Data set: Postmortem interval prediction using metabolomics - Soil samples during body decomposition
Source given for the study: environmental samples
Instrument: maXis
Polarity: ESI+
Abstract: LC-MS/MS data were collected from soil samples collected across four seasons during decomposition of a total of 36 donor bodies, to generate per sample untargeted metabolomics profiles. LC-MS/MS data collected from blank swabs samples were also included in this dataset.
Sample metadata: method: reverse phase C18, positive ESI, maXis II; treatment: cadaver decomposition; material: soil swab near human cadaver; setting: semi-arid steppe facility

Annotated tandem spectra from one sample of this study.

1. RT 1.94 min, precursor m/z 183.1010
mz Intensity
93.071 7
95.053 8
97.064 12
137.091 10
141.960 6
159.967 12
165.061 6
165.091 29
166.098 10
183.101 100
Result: Likely formula C10H14O3 ([M+H]+, ion C10H15O3+). Confidence 0.93.
Candidates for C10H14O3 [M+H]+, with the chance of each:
  CC1=C2C(=O)CC(C)CC2(O)CO1 (20%)
  2-[1-oxo-2-cyclopenten-2-ylmethyl]-butanoic acid, CCC(CC1=CCCC1=O)C(=O)O (6%)
  CC1(O)COC2=C1C(=O)CCCC2 (5%)
  other (69%)
Peak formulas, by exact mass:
  93.071 C7H9+ loss of C3H6O3
  97.064 C6H9O+ loss of C4H6O2
  165.091 C10H13O2+ loss of H2O
  183.101 C10H15O3+ precursor

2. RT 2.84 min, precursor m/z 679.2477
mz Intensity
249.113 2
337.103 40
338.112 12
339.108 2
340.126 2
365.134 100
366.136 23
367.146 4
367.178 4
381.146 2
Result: Not annotated.

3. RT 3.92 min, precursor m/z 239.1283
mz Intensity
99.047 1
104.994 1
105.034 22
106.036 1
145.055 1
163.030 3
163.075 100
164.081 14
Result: Likely formula C13H18O4 ([M+H]+, ion C13H19O4+). Confidence 1.00.
Candidates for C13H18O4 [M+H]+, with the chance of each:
  1-(2-hydroxypropoxy)propan-2-yl benzoate, CC(O)COCC(C)OC(=O)c1ccccc1 (30%)
  3-(3-hydroxypropoxy)propyl benzoate, O=C(OCCCOCCCO)c1ccccc1 (12%)
  2-(2-hydroxypropoxy)propyl benzoate, CC(O)COC(C)COC(=O)c1ccccc1 (6%)
  1-(1-hydroxypropan-2-yloxy)propan-2-yl benzoate, CC(CO)OCC(C)OC(=O)c1ccccc1 (6%)
  2-(1-hydroxypropan-2-yloxy)propyl benzoate, CC(CO)OC(C)COC(=O)c1ccccc1 (3%)
  other (43%)
Peak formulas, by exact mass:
  105.034 C7H5O+ loss of C6H14O3
  163.075 C10H11O2+ loss of C3H8O2

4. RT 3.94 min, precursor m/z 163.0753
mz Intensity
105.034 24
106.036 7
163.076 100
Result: The ion is C10H11O2+. May be an in-source fragment. Confidence 1.00.
Peak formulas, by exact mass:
  105.034 C7H5O+ loss of C3H6O
  163.076 C10H11O2+ precursor

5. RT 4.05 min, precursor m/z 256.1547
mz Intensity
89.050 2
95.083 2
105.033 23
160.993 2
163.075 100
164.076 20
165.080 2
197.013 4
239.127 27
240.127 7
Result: Likely formula C13H18O4 ([M+NH4]+, ion C13H22NO4+). Confidence 0.94.
Candidates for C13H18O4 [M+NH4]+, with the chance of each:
  1-(2-hydroxypropoxy)propan-2-yl benzoate, CC(O)COCC(C)OC(=O)c1ccccc1 (28%)
  1-(1-hydroxypropan-2-yloxy)propan-2-yl benzoate, CC(CO)OCC(C)OC(=O)c1ccccc1 (9%)
  2-(2-hydroxypropoxy)propyl benzoate, CC(O)COC(C)COC(=O)c1ccccc1 (7%)
  2-(1-hydroxypropan-2-yloxy)propyl benzoate, CC(CO)OC(C)COC(=O)c1ccccc1 (3%)
  other (53%)
Peak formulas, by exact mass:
  105.033 C7H5O+ loss of C6H17NO3
  163.075 C10H11O2+ loss of C3H11NO2
  239.127 C13H19O4+ loss of NH3
